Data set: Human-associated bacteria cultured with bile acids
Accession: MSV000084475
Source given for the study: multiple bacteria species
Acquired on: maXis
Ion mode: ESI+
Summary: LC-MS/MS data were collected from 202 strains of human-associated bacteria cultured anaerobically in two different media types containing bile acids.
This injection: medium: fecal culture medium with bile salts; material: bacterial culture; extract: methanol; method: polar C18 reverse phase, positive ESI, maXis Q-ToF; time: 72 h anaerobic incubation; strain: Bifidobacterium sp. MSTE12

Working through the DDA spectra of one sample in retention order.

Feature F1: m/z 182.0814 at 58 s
data = [(84.960, 17), (91.054, 100, "C7H7+ loss of C2H5NO3"), (97.969, 40), (110.073, 16), (118.947, 13), (119.050, 34, "C8H7O+ loss of CH5NO2"), (120.053, 16), (123.048, 17), (131.973, 13), (136.075, 57, "C8H10NO+ loss of CH2O2"), (142.109, 11), (145.929, 11), (148.985, 13), (165.063, 15)]
-> Composition C9H12NO3+; not identified further.
Candidates for C9H11NO3 [M+H]+, with the chance of each: Tyrosine, NC(Cc1ccc(O)cc1)C(=O)O: 30% | 3-Hydroxyphenylalanine, NC(Cc1cccc(O)c1)C(=O)O: 4% | o-Tyrosine, NC(Cc1ccccc1O)C(=O)O: 3% | something else: 63%

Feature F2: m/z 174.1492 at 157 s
data = [(84.045, 23), (85.945, 15), (86.096, 100, "C5H12N+ loss of C4H8O2"), (87.088, 10), (88.014, 8), (89.040, 9), (89.939, 17), (100.040, 10), (122.024, 11), (123.944, 8), (132.005, 10), (132.896, 8), (157.048, 9), (161.067, 11)]
-> Likely formula C9H19NO2 ([M+H]+, ion C9H20NO2+).

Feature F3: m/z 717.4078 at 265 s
data = [(203.140, 11), (215.183, 12), (243.182, 10), (321.265, 8, "C17H37O5+"), (337.250, 21), (339.269, 53, "C24H35O+"), (340.276, 31, "C24H36O+•"), (357.279, 50, "C24H37O2+"), (393.235, 7), (501.325, 100, "C23H49O11+"), (502.323, 26), (503.331, 8), (505.942, 7), (519.339, 11)]
-> Composition C36H61O14+; not identified further.

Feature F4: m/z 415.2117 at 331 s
data = [(83.049, 4, "C5H7O+"), (92.060, 5), (107.086, 20, "C8H11+"), (119.086, 100, "C9H11+"), (120.088, 8), (135.081, 15, "C9H11O+"), (158.993, 4), (213.027, 4), (219.175, 4, "C15H23O+"), (285.845, 4), (302.898, 4), (305.087, 4), (334.841, 5), (384.346, 4)]
-> Composition C24H31O6+; not identified further.
Candidates for C24H30O6 [M+H]+, with the chance of each: Dimethyldibenzylidene sorbitol, Cc1ccc(C2OC3COC(c4ccc(C)c(C)c4)OC3C(C(O)CO)O2)cc1C: 14% | CCc1ccc(C2OC3COC(c4ccc(CC)cc4)OC3C(C(O)CO)O2)cc1: 6% | something else: 80%

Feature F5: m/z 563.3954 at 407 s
data = [(81.068, 6), (107.045, 4), (163.149, 6), (173.060, 4, "C11H9O2+"), (226.955, 5), (349.130, 4), (383.330, 100, "C27H43O+"), (384.332, 30), (401.349, 9), (402.350, 6), (455.239, 6), (560.339, 4), (560.509, 14), (561.386, 10)]
-> Composition C33H55O7+; not identified further. Likely class: Steroids and steroid derivatives.
